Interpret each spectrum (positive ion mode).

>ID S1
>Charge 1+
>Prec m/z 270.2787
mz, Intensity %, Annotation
56.9664, 7, 
57.0577, 32, 
57.0687, 26, 
58.0657, 100, C3H8N+
70.0643, 27, C4H8N+
72.0810, 24, C4H10N+ (C13H26O lost)
77.0376, 16, 
81.0698, 5, C6H9+ (C11H27NO lost)
92.0573, 8, 
156.0888, 9, 
170.0731, 4, 
Ion formula C17H36NO+; adduct and structure open. RT = 166 s

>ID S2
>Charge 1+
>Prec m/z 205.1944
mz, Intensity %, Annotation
53.0372, 13, 
55.0540, 35, C4H7+ (C11H18 lost)
67.0554, 48, 
69.0709, 23, 
71.0851, 15, C5H11+ (C10H14 lost)
77.0366, 3, 
79.0540, 100, C6H7+ (C9H18 lost)
80.0585, 15, 
82.0726, 23, 
83.0846, 11, C6H11+ (C9H14 lost)
93.0696, 82, C7H9+ (C8H16 lost)
94.0734, 8, 
95.0856, 19, C7H11+ (C8H14 lost)
105.0698, 31, C8H9+ (C7H16 lost)
107.0832, 8, 
120.0431, 12, 
121.1004, 61, C9H13+ (C6H12 lost)
122.1025, 14, 
123.1150, 18, 
128.8722, 6, 
132.9037, 14, 
135.1167, 54, C10H15+ (C5H10 lost)
136.1192, 7, 
144.8633, 23, 
145.0765, 19, 
148.0863, 11, 
149.0839, 5, 
149.1306, 9, 
149.9050, 21, 
151.1451, 9, 
162.1034, 11, 
163.1469, 20, 
186.9095, 13, 
189.8500, 5, 
205.1921, 6, 
Ion formula C15H25+; adduct and structure open. RT = 169 s.
Ranked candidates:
6% C=CC(=C)CCC=C(C)CCC=C(C)C as [M+H]+
5% Bisabolol, CC(C)=CCCC(C)(O)C1CC=C(C)CC1 as [M+H-H2O]+
5% Muurola-4(14),5-diene, C=C1C=C2C(C(C)C)CCC(C)C2CC1 as [M+H]+
84% something else

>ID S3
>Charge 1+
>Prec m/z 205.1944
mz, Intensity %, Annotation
51.0140, 13, 
51.0236, 43, C4H3+ (C11H22 lost)
53.0396, 21, 
54.0420, 16, 
55.0561, 15, 
56.9426, 4, 
65.0388, 32, C5H5+ (C10H20 lost)
66.0336, 23, 
67.0544, 57, C5H7+ (C10H18 lost)
72.9355, 10, 
77.0382, 100, C6H5+ (C9H20 lost)
78.0409, 26, 
79.0539, 27, C6H7+ (C9H18 lost)
80.0608, 7, 
81.0701, 5, C6H9+ (C9H16 lost)
91.0535, 23, C7H7+ (C8H18 lost)
116.0484, 10, 
Ion formula C15H25+; adduct and structure open. RT = 170 s

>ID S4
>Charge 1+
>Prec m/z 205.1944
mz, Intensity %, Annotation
52.0267, 5, 
53.0387, 35, C4H5+ (C11H20 lost)
55.0545, 14, C4H7+ (C11H18 lost)
63.0232, 11, C5H3+ (C10H22 lost)
65.0393, 31, C5H5+ (C10H20 lost)
67.0546, 14, C5H7+ (C10H18 lost)
77.0377, 100, C6H5+ (C9H20 lost)
79.0534, 17, C6H7+ (C9H18 lost)
82.0721, 11, 
91.0538, 45, C7H7+ (C8H18 lost)
105.0682, 4, 
Ion formula C15H25+; adduct and structure open. RT = 171 s

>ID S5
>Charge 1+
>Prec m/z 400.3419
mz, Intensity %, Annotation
60.0814, 24, C3H10N+
73.0277, 8, C3H5O2+
85.0284, 100, C4H5O2+
111.1157, 8, 
126.9772, 6, 
151.1491, 2, 
239.2323, 3, 
240.2390, 3, 
257.2475, 10, C16H33O2+ (C7H13NO2 lost)
261.1614, 5, 
263.1284, 4, 
274.2599, 2, 
283.2628, 20, C18H35O2+ (C5H11NO2 lost)
284.2624, 5, 
311.2075, 8, 
341.2704, 10, C20H37O4+ (C3H9N lost)
343.1557, 5, 
343.2741, 2, 
357.1667, 6, 
374.1825, 4, 
400.3416, 75, precursor
CAR 16:0, C23H45NO4, [M+H]+; acylcarnitine by its class-specific fragments. Branching and the place of the chain on the backbone are not determined. RT = 174 s

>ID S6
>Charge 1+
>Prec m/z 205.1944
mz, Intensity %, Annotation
51.0235, 52, C4H3+ (C11H22 lost)
53.0383, 21, C4H5+ (C11H20 lost)
55.9343, 14, 
61.0091, 7, 
65.0382, 31, C5H5+ (C10H20 lost)
67.0550, 30, C5H7+ (C10H18 lost)
69.0700, 12, C5H9+ (C10H16 lost)
72.9378, 6, 
77.0378, 100, C6H5+ (C9H20 lost)
79.0534, 49, C6H7+ (C9H18 lost)
80.0578, 9, 
81.0695, 15, C6H9+ (C9H16 lost)
91.0544, 40, C7H7+ (C8H18 lost)
105.0432, 3, 
109.0493, 21, 
Ion formula C15H25+; adduct and structure open. RT = 175 s

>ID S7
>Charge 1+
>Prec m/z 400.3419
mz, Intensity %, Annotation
57.0704, 4, C4H9+
60.0806, 19, C3H10N+
71.0846, 4, C5H11+
83.0851, 5, C6H11+
85.0281, 100, C4H5O2+
86.0320, 7, 
89.0598, 7, 
103.0375, 6, 
123.1151, 2, 
133.0841, 3, 
144.0997, 8, 
208.1153, 3, 
239.2338, 4, 
240.2374, 3, 
257.2457, 6, 
283.2633, 5, C18H35O2+ (C5H11NO2 lost)
284.2641, 3, 
341.2678, 20, C20H37O4+ (C3H9N lost)
342.2709, 4, 
348.2096, 3, 
350.2653, 3, 
388.3496, 2, 
400.3421, 65, precursor
Fragments are those of a acylcarnitine. Mass fits CAR 16:0, C23H45NO4, as [M+H]+. RT = 175 s

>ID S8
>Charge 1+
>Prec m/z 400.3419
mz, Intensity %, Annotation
57.0688, 6, 
60.0816, 8, C3H10N+
67.0533, 3, 
85.0282, 100, C4H5O2+
86.0304, 5, 
97.1007, 5, C7H13+
144.1024, 5, C7H14NO2+
283.2626, 9, C18H35O2+ (C5H11NO2 lost)
341.2656, 7, 
342.2712, 2, 
400.3420, 48, precursor
Ion formula C23H46NO4+; adduct and structure open. RT = 176 s

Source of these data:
Sample origin: Tunicata
Mass spectrometer: 6545 Q-TOF LC/MS
Preparation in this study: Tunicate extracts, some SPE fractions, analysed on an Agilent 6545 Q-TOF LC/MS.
Method: Agilent 6545 Q-TOF LC/MS
Material: tunicate
Title: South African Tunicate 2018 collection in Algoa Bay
